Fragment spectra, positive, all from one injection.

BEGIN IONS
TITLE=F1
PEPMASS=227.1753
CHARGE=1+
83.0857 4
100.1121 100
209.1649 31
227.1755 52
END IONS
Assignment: The ion is C12H23N2O2+. Estimated probability 1.00. RT 14 s.
Peak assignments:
  227.1755 C12H23N2O2+ precursor
  209.1649 C12H21N2O+
  100.1121 C6H14N+
  83.0857 C6H11+

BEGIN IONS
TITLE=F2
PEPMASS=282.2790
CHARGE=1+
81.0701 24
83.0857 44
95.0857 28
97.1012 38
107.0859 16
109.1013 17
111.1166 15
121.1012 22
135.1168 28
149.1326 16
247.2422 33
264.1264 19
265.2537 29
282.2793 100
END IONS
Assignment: C18H35NO, [M+H]+: FA 18:1 amide or an isomer (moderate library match). Belongs to fatty acid amide. RT 15 s.
Peak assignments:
  282.2793 C18H36NO+ precursor
  265.2537 C18H33O+
  247.2422 C18H31+
  149.1326 C11H17+
  135.1168 C10H15+
  121.1012 C9H13+
  111.1166 C8H15+
  109.1013 C8H13+
  107.0859 C8H11+
  97.1012 C7H13+
  95.0857 C7H11+
  83.0857 C6H11+
  81.0701 C6H9+

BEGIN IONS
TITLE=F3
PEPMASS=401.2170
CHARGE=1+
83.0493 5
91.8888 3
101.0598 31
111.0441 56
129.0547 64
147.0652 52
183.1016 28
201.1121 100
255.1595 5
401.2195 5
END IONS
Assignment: The ion is C20H33O8+. Likely class: Carboxylic acids and derivatives. Estimated probability 1.00. RT 15 s.
Peak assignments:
  401.2195 C20H33O8+ precursor
  255.1595 C14H23O4+
  201.1121 C10H17O4+
  183.1016 C10H15O3+
  147.0652 C6H11O4+
  129.0547 C6H9O3+
  111.0441 C6H7O2+
  101.0598 C5H9O2+
  83.0493 C5H7O+

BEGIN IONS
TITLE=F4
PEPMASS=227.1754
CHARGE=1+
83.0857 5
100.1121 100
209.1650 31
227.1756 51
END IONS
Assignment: The ion is C12H23N2O2+. Estimated probability 1.00. RT 20 s.
Peak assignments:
  227.1756 C12H23N2O2+ precursor
  209.1650 C12H21N2O+
  100.1121 C6H14N+
  83.0857 C6H11+

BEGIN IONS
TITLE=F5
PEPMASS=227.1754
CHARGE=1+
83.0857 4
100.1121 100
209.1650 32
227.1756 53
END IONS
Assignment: The ion is C12H23N2O2+. Estimated probability 1.00. RT 26 s.
Peak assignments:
  227.1756 C12H23N2O2+ precursor
  209.1650 C12H21N2O+
  100.1121 C6H14N+
  83.0857 C6H11+

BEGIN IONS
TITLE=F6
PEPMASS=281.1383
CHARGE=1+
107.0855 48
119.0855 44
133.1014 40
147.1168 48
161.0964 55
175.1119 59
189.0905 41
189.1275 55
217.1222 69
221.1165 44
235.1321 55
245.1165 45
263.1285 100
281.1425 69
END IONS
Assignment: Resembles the [M+H]+ spectrum of Eremofortin B (CC(C)=C1CC2(C)C(=CC1=O)C1OC1C(O)C2C, m/z 249.1485); the precursor differs by +O2. 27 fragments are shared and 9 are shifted. Ion C15H21O5+, neutral C15H20O5. The scaffold is a hypothesis. RT 26 s.
Peak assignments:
  263.1285 C15H19O4+
  245.1165 C15H17O3+
  235.1321 C14H19O3+
  221.1165 C13H17O3+
  217.1222 C14H17O2+
  189.1275 C13H17O+
  189.0905 C12H13O2+
  175.1119 C12H15O+
  161.0964 C11H13O+
  147.1168 C11H15+
  133.1014 C10H13+
  119.0855 C9H11+
  107.0855 C8H11+

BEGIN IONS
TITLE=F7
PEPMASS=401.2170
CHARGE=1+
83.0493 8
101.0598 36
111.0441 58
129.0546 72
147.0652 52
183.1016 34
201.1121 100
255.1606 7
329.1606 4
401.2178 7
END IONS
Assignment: The ion is C20H33O8+. Likely class: Carboxylic acids and derivatives. Estimated probability 1.00. RT 27 s.
Peak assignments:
  401.2178 C20H33O8+ precursor
  329.1606 C16H25O7+
  201.1121 C10H17O4+
  183.1016 C10H15O3+
  147.0652 C6H11O4+
  129.0546 C6H9O3+
  111.0441 C6H7O2+
  101.0598 C5H9O2+
  83.0493 C5H7O+

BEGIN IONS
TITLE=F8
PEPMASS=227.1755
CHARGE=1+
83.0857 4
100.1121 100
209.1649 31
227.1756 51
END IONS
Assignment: The ion is C12H23N2O2+. Estimated probability 1.00. RT 31 s.
Peak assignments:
  227.1756 C12H23N2O2+ precursor
  209.1649 C12H21N2O+
  100.1121 C6H14N+
  83.0857 C6H11+

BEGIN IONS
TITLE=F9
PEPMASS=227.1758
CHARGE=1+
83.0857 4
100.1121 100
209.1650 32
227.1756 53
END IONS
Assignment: The ion is C12H23N2O2+. Estimated probability 1.00. RT 38 s.
Peak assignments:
  227.1756 C12H23N2O2+ precursor
  209.1650 C12H21N2O+
  100.1121 C6H14N+
  83.0857 C6H11+

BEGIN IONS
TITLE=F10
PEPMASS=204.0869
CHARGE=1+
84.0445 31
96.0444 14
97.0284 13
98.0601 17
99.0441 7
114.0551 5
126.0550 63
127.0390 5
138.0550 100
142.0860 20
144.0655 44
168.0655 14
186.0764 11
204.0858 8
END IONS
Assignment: The ion is C8H14NO5+. Estimated probability 1.00. RT 39 s.
Peak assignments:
  204.0858 C8H14NO5+ precursor
  186.0764 C8H12NO4+
  168.0655 C8H10NO3+
  144.0655 C6H10NO3+
  142.0860 C7H12NO2+
  138.0550 C7H8NO2+
  127.0390 C6H7O3+
  126.0550 C6H8NO2+
  114.0551 C5H8NO2+
  99.0441 C5H7O2+
  98.0601 C5H8NO+
  97.0284 C5H5O2+
  96.0444 C5H6NO+
  84.0445 C4H6NO+

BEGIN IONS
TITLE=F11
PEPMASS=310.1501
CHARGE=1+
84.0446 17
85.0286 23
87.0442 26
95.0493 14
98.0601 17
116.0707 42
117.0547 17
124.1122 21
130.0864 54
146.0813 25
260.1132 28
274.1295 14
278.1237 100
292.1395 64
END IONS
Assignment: The ion is C12H24NO8+. Estimated probability 0.97. RT 40 s.
Peak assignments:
  292.1395 C12H22NO7+
  278.1237 C11H20NO7+
  274.1295 C12H20NO6+
  260.1132 C11H18NO6+
  146.0813 C6H12NO3+
  130.0864 C6H12NO2+
  124.1122 C8H14N+
  117.0547 C5H9O3+
  116.0707 C5H10NO2+
  98.0601 C5H8NO+
  95.0493 C6H7O+
  87.0442 C4H7O2+
  85.0286 C4H5O2+
  84.0446 C4H6NO+

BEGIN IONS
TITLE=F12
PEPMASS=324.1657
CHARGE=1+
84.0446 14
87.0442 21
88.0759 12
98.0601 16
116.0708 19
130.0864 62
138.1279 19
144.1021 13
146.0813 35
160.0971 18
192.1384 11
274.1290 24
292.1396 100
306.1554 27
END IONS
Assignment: The ion is C13H26NO8+. Likely class: Organooxygen compounds. Estimated probability 1.00. RT 42 s.
Peak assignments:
  306.1554 C13H24NO7+
  292.1396 C12H22NO7+
  274.1290 C12H20NO6+
  192.1384 C12H18NO+
  160.0971 C7H14NO3+
  146.0813 C6H12NO3+
  144.1021 C7H14NO2+
  138.1279 C9H16N+
  130.0864 C6H12NO2+
  116.0708 C5H10NO2+
  98.0601 C5H8NO+
  88.0759 C4H10NO+
  87.0442 C4H7O2+
  84.0446 C4H6NO+

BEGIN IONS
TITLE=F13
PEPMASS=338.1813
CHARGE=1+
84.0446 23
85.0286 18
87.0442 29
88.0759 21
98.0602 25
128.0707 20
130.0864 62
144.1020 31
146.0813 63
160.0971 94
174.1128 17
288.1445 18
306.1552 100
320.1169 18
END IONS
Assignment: C14H28NO8+; most likely C14H27NO8 as [M+H]+. No structure assigned. Estimated probability 0.97. RT 42 s.
Peak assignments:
  306.1552 C13H24NO7+
  288.1445 C13H22NO6+
  174.1128 C8H16NO3+
  160.0971 C7H14NO3+
  146.0813 C6H12NO3+
  144.1020 C7H14NO2+
  130.0864 C6H12NO2+
  128.0707 C6H10NO2+
  98.0602 C5H8NO+
  88.0759 C4H10NO+
  87.0442 C4H7O2+
  85.0286 C4H5O2+
  84.0446 C4H6NO+

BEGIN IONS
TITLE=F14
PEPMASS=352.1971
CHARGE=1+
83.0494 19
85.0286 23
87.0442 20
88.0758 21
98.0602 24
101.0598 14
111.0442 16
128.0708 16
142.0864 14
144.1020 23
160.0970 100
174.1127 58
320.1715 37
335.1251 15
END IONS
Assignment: C15H30NO8+; most likely C15H29NO8 as [M+H]+. No structure assigned. Likely class: Organooxygen compounds. Estimated probability 0.94. RT 42 s.
Peak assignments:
  320.1715 C14H26NO7+
  174.1127 C8H16NO3+
  160.0970 C7H14NO3+
  144.1020 C7H14NO2+
  142.0864 C7H12NO2+
  128.0708 C6H10NO2+
  111.0442 C6H7O2+
  101.0598 C5H9O2+
  98.0602 C5H8NO+
  88.0758 C4H10NO+
  87.0442 C4H7O2+
  85.0286 C4H5O2+
  83.0494 C5H7O+

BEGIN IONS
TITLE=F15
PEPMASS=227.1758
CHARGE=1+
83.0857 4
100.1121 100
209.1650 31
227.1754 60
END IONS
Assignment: The ion is C12H23N2O2+. Estimated probability 1.00. RT 44 s.
Peak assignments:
  227.1754 C12H23N2O2+ precursor
  209.1650 C12H21N2O+
  100.1121 C6H14N+
  83.0857 C6H11+

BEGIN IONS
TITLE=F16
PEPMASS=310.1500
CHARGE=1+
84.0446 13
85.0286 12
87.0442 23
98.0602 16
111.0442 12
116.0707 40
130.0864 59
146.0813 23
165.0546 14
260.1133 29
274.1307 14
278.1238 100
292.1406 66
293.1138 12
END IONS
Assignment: C12H24NO8+; most likely C12H23NO8 as [M+H]+. No structure assigned. Estimated probability 0.97. RT 46 s.
Peak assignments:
  278.1238 C11H20NO7+
  260.1133 C11H18NO6+
  165.0546 C9H9O3+
  146.0813 C6H12NO3+
  130.0864 C6H12NO2+
  116.0707 C5H10NO2+
  111.0442 C6H7O2+
  98.0602 C5H8NO+
  87.0442 C4H7O2+
  85.0286 C4H5O2+
  84.0446 C4H6NO+

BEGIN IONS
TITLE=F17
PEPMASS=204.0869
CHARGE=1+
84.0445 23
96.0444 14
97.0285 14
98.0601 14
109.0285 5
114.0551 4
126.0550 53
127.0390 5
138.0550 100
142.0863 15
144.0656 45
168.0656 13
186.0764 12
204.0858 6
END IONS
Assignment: The ion is C8H14NO5+. May be an in-source fragment. Estimated probability 1.00. RT 46 s.
Peak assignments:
  204.0858 C8H14NO5+ precursor
  186.0764 C8H12NO4+
  168.0656 C8H10NO3+
  144.0656 C6H10NO3+
  142.0863 C7H12NO2+
  138.0550 C7H8NO2+
  127.0390 C6H7O3+
  126.0550 C6H8NO2+
  109.0285 C6H5O2+
  98.0601 C5H8NO+
  97.0285 C5H5O2+
  96.0444 C5H6NO+
  84.0445 C4H6NO+

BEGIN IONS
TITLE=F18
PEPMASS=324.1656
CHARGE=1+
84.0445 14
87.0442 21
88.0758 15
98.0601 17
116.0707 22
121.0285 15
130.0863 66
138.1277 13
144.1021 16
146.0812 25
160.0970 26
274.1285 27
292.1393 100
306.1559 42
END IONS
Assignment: The ion is C13H26NO8+. Likely class: Organooxygen compounds. Estimated probability 1.00. RT 47 s.
Peak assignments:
  306.1559 C13H24NO7+
  292.1393 C12H22NO7+
  274.1285 C12H20NO6+
  160.0970 C7H14NO3+
  146.0812 C6H12NO3+
  144.1021 C7H14NO2+
  138.1277 C9H16N+
  130.0863 C6H12NO2+
  121.0285 C7H5O2+
  116.0707 C5H10NO2+
  98.0601 C5H8NO+
  88.0758 C4H10NO+
  87.0442 C4H7O2+
  84.0445 C4H6NO+

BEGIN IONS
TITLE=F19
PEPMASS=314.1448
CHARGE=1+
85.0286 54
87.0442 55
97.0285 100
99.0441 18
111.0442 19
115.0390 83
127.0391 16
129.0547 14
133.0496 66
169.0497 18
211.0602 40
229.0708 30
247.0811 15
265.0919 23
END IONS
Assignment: C11H24NO9+; most likely C11H20O9 as [M+NH4]+. No structure assigned. Estimated probability 0.98. RT 48 s.
Peak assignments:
  265.0919 C10H17O8+
  247.0811 C10H15O7+
  229.0708 C10H13O6+
  211.0602 C10H11O5+
  169.0497 C8H9O4+
  133.0496 C5H9O4+
  129.0547 C6H9O3+
  127.0391 C6H7O3+
  115.0390 C5H7O3+
  111.0442 C6H7O2+
  99.0441 C5H7O2+
  97.0285 C5H5O2+
  87.0442 C4H7O2+
  85.0286 C4H5O2+

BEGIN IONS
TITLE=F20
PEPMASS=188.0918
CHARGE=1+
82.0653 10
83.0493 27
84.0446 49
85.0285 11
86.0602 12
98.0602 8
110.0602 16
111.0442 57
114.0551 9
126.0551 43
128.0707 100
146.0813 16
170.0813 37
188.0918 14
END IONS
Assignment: The ion is C8H14NO4+. Likely class: Organooxygen compounds. Estimated probability 1.00. RT 48 s.
Peak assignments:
  188.0918 C8H14NO4+ precursor
  170.0813 C8H12NO3+
  146.0813 C6H12NO3+
  128.0707 C6H10NO2+
  126.0551 C6H8NO2+
  114.0551 C5H8NO2+
  111.0442 C6H7O2+
  110.0602 C6H8NO+
  98.0602 C5H8NO+
  86.0602 C4H8NO+
  85.0285 C4H5O2+
  84.0446 C4H6NO+
  83.0493 C5H7O+
  82.0653 C5H8N+

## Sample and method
Source given for the study: environmental samples
Instrument: Q Exactive
Study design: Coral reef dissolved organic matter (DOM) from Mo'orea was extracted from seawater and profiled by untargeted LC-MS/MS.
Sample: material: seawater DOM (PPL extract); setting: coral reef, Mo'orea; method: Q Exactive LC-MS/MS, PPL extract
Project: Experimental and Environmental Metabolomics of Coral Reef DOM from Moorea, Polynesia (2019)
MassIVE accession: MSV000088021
